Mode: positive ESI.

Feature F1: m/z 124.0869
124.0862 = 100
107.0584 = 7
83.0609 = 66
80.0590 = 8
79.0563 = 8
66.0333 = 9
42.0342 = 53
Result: Composition C6H10N3+; not identified further. May be an in-source fragment. It comes off at 1597 s.
Peak assignments: 42.0342 C2H4N+ (loss of C4H6N2); 66.0333 C4H4N+ (loss of C2H6N2); 83.0609 C4H7N2+ (loss of C2H3N); 124.0862 C6H10N3+ precursor

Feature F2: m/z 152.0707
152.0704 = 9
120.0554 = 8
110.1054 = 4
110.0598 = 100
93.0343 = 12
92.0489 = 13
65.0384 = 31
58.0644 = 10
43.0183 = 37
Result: Acetaminophen, CC(=O)Nc1ccc(O)cc1; C8H9NO2, [M+H]+. No standard was run. It comes off at 1605 s.
Candidates for C8H9NO2 [M+H]+, with the chance of each: Acetaminophen, CC(=O)Nc1ccc(O)cc1 (0.91); none of these (0.09)
Peak assignments: 43.0183 C2H3O+; 65.0384 C5H5+ (loss of C3H5NO2); 92.0489 C6H6N+ (loss of C2H4O2); 93.0343 C6H5O+ (*c1ccc(O)cc1); 110.0598 C6H8NO+ (loss of C2H2O); 152.0704 C8H10NO2+ precursor

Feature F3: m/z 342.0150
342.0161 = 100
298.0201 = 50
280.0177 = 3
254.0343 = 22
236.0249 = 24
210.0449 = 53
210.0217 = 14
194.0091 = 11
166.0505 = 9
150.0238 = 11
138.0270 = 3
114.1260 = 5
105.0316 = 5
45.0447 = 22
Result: Unassigned. It comes off at 1582 s.

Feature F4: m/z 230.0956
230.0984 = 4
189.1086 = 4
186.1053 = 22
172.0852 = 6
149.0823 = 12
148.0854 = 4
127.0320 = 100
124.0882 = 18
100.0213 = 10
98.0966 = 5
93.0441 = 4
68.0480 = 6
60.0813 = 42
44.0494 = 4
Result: Tentative: Ergothioneine (C9H16N3O2S, [M]+), C[N+](C)(C)C(Cc1c[nH]c(=S)[nH]1)C(=O)O, or a close isomer. (Organic acids and derivatives > Carboxylic acids and derivatives). It comes off at 1597 s.
Peak assignments: 60.0813 C3H10N+; 100.0213 C4H6NS+; 127.0320 C5H7N2S+; 186.1053 C8H16N3S+ (loss of CO2)

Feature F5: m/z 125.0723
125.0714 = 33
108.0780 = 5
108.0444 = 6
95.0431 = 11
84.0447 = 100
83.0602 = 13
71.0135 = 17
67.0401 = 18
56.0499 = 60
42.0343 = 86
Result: Composition C6H9N2O+; not identified further. It comes off at 1538 s.
Peak assignments: 42.0343 C2H4N+ (loss of C4H5NO); 56.0499 C3H6N+ (loss of C3H3NO); 83.0602 C4H7N2+ (loss of C2H2O); 84.0447 C4H6NO+ (loss of C2H3N); 108.0444 C6H6NO+ (loss of NH3); 125.0714 C6H9N2O+ precursor

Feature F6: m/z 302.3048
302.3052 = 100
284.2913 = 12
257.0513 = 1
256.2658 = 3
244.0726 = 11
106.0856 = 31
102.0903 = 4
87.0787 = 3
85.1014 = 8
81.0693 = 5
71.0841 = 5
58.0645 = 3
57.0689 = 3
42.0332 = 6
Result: Composition C18H40NO2+; not identified further. It comes off at 1623 s.
Peak assignments: 57.0689 C4H9+; 81.0693 C6H9+; 85.1014 C6H13+; 302.3052 C18H40NO2+ precursor

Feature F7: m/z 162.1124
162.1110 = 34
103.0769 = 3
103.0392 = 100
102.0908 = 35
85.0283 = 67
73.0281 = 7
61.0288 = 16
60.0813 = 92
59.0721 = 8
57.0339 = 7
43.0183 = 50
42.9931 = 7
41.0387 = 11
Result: Composition C7H16NO3+; not identified further. Class: Organonitrogen compounds. It comes off at 1631 s.
Peak assignments: 41.0387 C3H5+; 43.0183 C2H3O+; 57.0339 C3H5O+; 60.0813 C3H10N+; 61.0288 C2H5O2+; 73.0281 C3H5O2+ (loss of C4H11NO); 85.0283 C4H5O2+ (loss of C3H11NO); 102.0908 C5H12NO+ (loss of C2H4O2); 103.0392 C4H7O3+ (loss of C3H9N); 162.1110 C7H16NO3+ precursor

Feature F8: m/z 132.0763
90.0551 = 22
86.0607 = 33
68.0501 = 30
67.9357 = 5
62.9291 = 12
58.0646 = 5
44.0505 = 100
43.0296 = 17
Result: Putatively Creatine (C4H9N3O2, [M+H]+): CN(CC(=O)O)C(=N)N Isomers are not excluded. (Organic acids and derivatives > Carboxylic acids and derivatives). It comes off at 1686 s.
Peak assignments: 44.0505 C2H6N+ (loss of C2H4N2O2); 90.0551 C3H8NO2+ (loss of CH2N2)

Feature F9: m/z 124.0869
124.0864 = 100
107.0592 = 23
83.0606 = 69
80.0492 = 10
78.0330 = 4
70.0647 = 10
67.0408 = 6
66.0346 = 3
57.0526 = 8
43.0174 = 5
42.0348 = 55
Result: Composition C6H10N3+; not identified further. May be an in-source fragment. May be an in-source fragment of F4. It comes off at 1596 s.
Peak assignments: 42.0348 C2H4N+ (loss of C4H6N2); 66.0346 C4H4N+ (loss of C2H6N2); 70.0647 C4H8N+ (loss of C2H2N2); 78.0330 C5H4N+ (loss of CH6N2); 80.0492 C5H6N+ (loss of CH4N2); 83.0606 C4H7N2+ (loss of C2H3N); 107.0592 C6H7N2+ (loss of NH3); 124.0864 C6H10N3+ precursor

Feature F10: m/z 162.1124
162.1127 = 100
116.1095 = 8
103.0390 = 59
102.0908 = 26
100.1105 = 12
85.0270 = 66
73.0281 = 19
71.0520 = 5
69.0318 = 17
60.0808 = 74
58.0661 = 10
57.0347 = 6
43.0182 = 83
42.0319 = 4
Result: Composition C7H16NO3+; not identified further. Class: Organonitrogen compounds. It comes off at 1663 s.
Peak assignments: 43.0182 C2H3O+; 58.0661 C3H8N+; 60.0808 C3H10N+; 73.0281 C3H5O2+ (loss of C4H11NO); 102.0908 C5H12NO+ (loss of C2H4O2); 103.0390 C4H7O3+ (loss of C3H9N); 162.1127 C7H16NO3+ precursor

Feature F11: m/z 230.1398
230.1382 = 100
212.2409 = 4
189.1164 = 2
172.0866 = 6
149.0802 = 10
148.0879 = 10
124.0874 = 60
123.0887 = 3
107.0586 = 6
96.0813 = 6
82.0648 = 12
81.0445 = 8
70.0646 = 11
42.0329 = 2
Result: Composition C12H16N5+; not identified further. Class: Diazines. It comes off at 1633 s.
Peak assignments: 70.0646 C4H8N+; 81.0445 C4H5N2+; 82.0648 C5H8N+; 96.0813 C6H10N+; 124.0874 C6H10N3+; 172.0866 C10H10N3+ (loss of C2H6N2); 230.1382 C12H16N5+ precursor

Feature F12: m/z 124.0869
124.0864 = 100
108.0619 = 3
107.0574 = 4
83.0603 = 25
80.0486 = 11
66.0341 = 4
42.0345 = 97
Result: Composition C6H10N3+; not identified further. May be an in-source fragment. It comes off at 1630 s.
Peak assignments: 42.0345 C2H4N+ (loss of C4H6N2); 66.0341 C4H4N+ (loss of C2H6N2); 80.0486 C5H6N+ (loss of CH4N2); 83.0603 C4H7N2+ (loss of C2H3N); 124.0864 C6H10N3+ precursor

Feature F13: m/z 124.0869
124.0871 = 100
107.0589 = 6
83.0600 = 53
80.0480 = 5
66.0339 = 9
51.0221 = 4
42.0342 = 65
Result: Composition C6H10N3+; not identified further. It comes off at 1564 s.
Peak assignments: 42.0342 C2H4N+ (loss of C4H6N2); 51.0221 C4H3+ (loss of C2H7N3); 66.0339 C4H4N+ (loss of C2H6N2); 83.0600 C4H7N2+ (loss of C2H3N); 124.0871 C6H10N3+ precursor

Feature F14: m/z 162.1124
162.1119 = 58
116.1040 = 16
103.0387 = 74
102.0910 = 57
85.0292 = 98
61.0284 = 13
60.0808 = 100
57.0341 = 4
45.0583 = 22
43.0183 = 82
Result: Composition C7H16NO3+; not identified further. Class: Organonitrogen compounds. It comes off at 1662 s.
Peak assignments: 43.0183 C2H3O+; 60.0808 C3H10N+; 61.0284 C2H5O2+; 85.0292 C4H5O2+ (loss of C3H11NO); 102.0910 C5H12NO+ (loss of C2H4O2); 103.0387 C4H7O3+ (loss of C3H9N); 162.1119 C7H16NO3+ precursor

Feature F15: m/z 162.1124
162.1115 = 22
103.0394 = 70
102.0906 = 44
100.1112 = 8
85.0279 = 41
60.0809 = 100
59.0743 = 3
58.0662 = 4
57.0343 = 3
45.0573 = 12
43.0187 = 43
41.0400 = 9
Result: Composition C7H16NO3+; not identified further. Class: Organonitrogen compounds. It comes off at 1562 s.
Peak assignments: 43.0187 C2H3O+; 60.0809 C3H10N+; 85.0279 C4H5O2+ (loss of C3H11NO); 100.1112 C6H14N+ (loss of CH2O3); 102.0906 C5H12NO+ (loss of C2H4O2); 103.0394 C4H7O3+ (loss of C3H9N); 162.1115 C7H16NO3+ precursor

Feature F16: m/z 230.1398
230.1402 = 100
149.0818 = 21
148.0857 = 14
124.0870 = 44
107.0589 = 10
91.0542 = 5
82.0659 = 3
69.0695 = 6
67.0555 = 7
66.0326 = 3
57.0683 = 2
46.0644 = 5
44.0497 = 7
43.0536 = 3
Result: Composition C12H16N5+; not identified further. Class: Diazines. It comes off at 1666 s.
Peak assignments: 43.0536 C3H7+; 44.0497 C2H6N+; 46.0644 C2H8N+; 66.0326 C4H4N+; 69.0695 C5H9+; 82.0659 C5H8N+; 91.0542 C7H7+; 124.0870 C6H10N3+; 148.0857 C8H10N3+ (loss of C4H6N2); 149.0818 C7H9N4+ (loss of C5H7N); 230.1402 C12H16N5+ precursor

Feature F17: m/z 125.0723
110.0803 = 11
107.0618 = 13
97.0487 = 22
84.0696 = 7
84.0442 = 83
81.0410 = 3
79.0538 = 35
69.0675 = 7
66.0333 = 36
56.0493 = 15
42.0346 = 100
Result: Composition C6H9N2O+; not identified further. It comes off at 1664 s.
Peak assignments: 42.0346 C2H4N+ (loss of C4H5NO); 56.0493 C3H6N+ (loss of C3H3NO); 66.0333 C4H4N+ (loss of C2H5NO); 84.0442 C4H6NO+ (loss of C2H3N)

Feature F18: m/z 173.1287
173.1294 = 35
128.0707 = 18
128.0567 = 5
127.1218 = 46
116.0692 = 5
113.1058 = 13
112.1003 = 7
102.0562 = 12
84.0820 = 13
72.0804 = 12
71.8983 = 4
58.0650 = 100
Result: Ion C8H17N2O2+, likely [M+H]+ of C8H16N2O2; structure open. Class: Carboxylic acids and derivatives. It comes off at 1548 s.
Peak assignments: 58.0650 C3H8N+; 72.0804 C4H10N+; 127.1218 C7H15N2+ (loss of CH2O2); 128.0707 C6H10NO2+ (loss of C2H7N); 173.1294 C8H17N2O2+ precursor

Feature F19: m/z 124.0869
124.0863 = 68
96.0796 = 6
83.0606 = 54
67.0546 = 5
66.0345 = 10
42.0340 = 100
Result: Composition C6H10N3+; not identified further. It comes off at 1628 s.
Peak assignments: 42.0340 C2H4N+ (loss of C4H6N2); 66.0345 C4H4N+ (loss of C2H6N2); 67.0546 C5H7+ (loss of CH3N3); 83.0606 C4H7N2+ (loss of C2H3N); 124.0863 C6H10N3+ precursor

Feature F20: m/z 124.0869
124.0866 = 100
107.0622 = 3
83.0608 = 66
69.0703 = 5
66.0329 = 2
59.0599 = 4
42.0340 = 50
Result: Composition C6H10N3+; not identified further. It comes off at 1662 s.
Peak assignments: 42.0340 C2H4N+ (loss of C4H6N2); 59.0599 C2H7N2+ (loss of C4H3N); 69.0703 C5H9+ (loss of CHN3); 83.0608 C4H7N2+ (loss of C2H3N); 124.0866 C6H10N3+ precursor

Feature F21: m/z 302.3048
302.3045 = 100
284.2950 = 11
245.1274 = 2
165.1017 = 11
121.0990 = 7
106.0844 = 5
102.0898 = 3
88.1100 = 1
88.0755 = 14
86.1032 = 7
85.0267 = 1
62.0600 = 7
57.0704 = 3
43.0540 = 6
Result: Ion C18H40NO2+, likely [M+H]+ of C18H39NO2; structure open. It comes off at 1671 s.
Candidates, with the chance of each: 2,2'-(Tetradecylimino)diethanol, CCCCCCCCCCCCCCN(CCO)CCO as [M+H]+ (0.30); stearic acid, CCCCCCCCCCCCCCCCCC(=O)O as [M+NH4]+ (0.20); none of these (0.50)
Peak assignments: 43.0540 C3H7+; 57.0704 C4H9+; 62.0600 C2H8NO+; 88.0755 C4H10NO+; 284.2950 C18H38NO+ (loss of H2O); 302.3045 C18H40NO2+ precursor

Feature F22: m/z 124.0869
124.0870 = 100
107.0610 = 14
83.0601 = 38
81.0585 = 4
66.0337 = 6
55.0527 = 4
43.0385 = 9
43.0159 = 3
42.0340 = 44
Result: Composition C6H10N3+; not identified further. It comes off at 1563 s.
Peak assignments: 42.0340 C2H4N+ (loss of C4H6N2); 66.0337 C4H4N+ (loss of C2H6N2); 83.0601 C4H7N2+ (loss of C2H3N); 107.0610 C6H7N2+ (loss of NH3); 124.0870 C6H10N3+ precursor

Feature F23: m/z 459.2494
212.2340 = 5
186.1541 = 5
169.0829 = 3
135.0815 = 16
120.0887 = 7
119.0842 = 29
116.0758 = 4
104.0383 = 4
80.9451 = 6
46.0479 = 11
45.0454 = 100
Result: No annotation. It comes off at 1574 s.

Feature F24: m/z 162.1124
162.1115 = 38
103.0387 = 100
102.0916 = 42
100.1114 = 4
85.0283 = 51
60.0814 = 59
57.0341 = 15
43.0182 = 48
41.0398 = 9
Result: Composition C7H16NO3+; not identified further. Class: Organonitrogen compounds. It comes off at 1563 s.
Peak assignments: 43.0182 C2H3O+; 57.0341 C3H5O+; 60.0814 C3H10N+; 85.0283 C4H5O2+ (loss of C3H11NO); 100.1114 C6H14N+ (loss of CH2O3); 102.0916 C5H12NO+ (loss of C2H4O2); 103.0387 C4H7O3+ (loss of C3H9N); 162.1115 C7H16NO3+ precursor

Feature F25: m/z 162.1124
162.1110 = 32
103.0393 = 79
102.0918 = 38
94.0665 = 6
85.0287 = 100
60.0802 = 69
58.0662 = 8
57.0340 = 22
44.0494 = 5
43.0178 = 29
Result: Composition C7H16NO3+; not identified further. Class: Organonitrogen compounds. It comes off at 1595 s.
Peak assignments: 43.0178 C2H3O+; 44.0494 C2H6N+; 57.0340 C3H5O+; 60.0802 C3H10N+; 85.0287 C4H5O2+ (loss of C3H11NO); 102.0918 C5H12NO+ (loss of C2H4O2); 103.0393 C4H7O3+ (loss of C3H9N); 162.1110 C7H16NO3+ precursor

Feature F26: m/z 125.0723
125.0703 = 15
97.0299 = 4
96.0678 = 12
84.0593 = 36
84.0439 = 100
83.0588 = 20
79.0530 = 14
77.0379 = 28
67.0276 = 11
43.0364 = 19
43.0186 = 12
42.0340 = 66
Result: Composition C6H9N2O+; not identified further. It comes off at 1584 s.
Peak assignments: 42.0340 C2H4N+ (loss of C4H5NO); 43.0186 C2H3O+ (loss of C4H6N2); 84.0439 C4H6NO+ (loss of C2H3N); 125.0703 C6H9N2O+ precursor

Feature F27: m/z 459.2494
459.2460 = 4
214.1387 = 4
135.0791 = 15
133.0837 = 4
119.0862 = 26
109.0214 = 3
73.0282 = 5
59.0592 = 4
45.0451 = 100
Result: Unknown. It comes off at 1676 s.

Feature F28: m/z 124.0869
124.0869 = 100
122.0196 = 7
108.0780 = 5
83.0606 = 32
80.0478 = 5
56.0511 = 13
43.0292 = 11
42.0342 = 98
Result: Composition C6H10N3+; not identified further. It comes off at 1661 s.
Peak assignments: 42.0342 C2H4N+ (loss of C4H6N2); 83.0606 C4H7N2+ (loss of C2H3N); 124.0869 C6H10N3+ precursor

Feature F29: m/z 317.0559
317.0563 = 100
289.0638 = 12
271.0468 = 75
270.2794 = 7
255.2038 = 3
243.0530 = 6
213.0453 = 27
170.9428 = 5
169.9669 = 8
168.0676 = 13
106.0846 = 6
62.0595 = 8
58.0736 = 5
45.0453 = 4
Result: No confident match or formula. It comes off at 1635 s.

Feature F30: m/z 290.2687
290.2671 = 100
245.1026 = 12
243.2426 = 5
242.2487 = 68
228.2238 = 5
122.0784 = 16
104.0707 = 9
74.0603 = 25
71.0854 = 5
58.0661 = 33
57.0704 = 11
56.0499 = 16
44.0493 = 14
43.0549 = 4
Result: Composition C16H36NO3+; not identified further. It comes off at 1570 s.
Peak assignments: 43.0549 C3H7+; 44.0493 C2H6N+; 56.0499 C3H6N+; 57.0704 C4H9+; 58.0661 C3H8N+; 71.0854 C5H11+; 74.0603 C3H8NO+; 104.0707 C4H10NO2+; 242.2487 C15H32NO+ (loss of CH4O2); 290.2671 C16H36NO3+ precursor

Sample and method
Sample origin: Homo sapiens
Acquired on: 6545 Q-TOF LC/MS
Study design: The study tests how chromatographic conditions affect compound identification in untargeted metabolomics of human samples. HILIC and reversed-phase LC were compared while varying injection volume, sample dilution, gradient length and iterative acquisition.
Dose: 5 uL injection
Title: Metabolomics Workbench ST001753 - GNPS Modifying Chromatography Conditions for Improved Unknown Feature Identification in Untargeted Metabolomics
